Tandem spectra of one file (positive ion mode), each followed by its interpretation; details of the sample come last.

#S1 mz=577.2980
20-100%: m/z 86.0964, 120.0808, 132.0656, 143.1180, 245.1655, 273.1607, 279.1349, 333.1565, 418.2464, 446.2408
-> Ion C27H41N6O8+, likely [M+H]+ of C27H40N6O8; structure open. Estimated probability 1.00. It comes off at 4.1 min.
Peak formulas, by exact mass: 86.0964: C5H12N+; 120.0808: C8H10N+; 132.0656: C5H10NO3+; 143.1180: C7H15N2O+; 245.1655: C15H21N2O+; 273.1607: C16H21N2O2+; 333.1565: C16H21N4O4+; 446.2408: C22H32N5O5+

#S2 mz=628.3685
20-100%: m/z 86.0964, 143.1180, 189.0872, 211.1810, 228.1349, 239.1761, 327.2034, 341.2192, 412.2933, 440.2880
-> Ion C28H50N7O9+, likely [M+H]+ of C28H49N7O9; structure open. Estimated probability 0.95. It comes off at 4.1 min.
Peak formulas, by exact mass: 86.0964: C5H12N+; 143.1180: C7H15N2O+; 189.0872: C7H13N2O4+; 211.1810: C12H23N2O+; 228.1349: C10H18N3O3+; 239.1761: C13H23N2O2+; 327.2034: C15H27N4O4+; 341.2192: C16H29N4O4+; 440.2880: C21H38N5O5+

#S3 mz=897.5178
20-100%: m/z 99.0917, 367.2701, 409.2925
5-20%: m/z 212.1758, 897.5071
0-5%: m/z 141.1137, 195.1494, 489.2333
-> No confident match or formula. It comes off at 4.1 min.

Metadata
Species: Burkholderia
MS platform: Orbitrap ID-X
Extract: butanol
Method: Orbitrap ID-X LC-MS/MS
Medium: 2S4G
Project: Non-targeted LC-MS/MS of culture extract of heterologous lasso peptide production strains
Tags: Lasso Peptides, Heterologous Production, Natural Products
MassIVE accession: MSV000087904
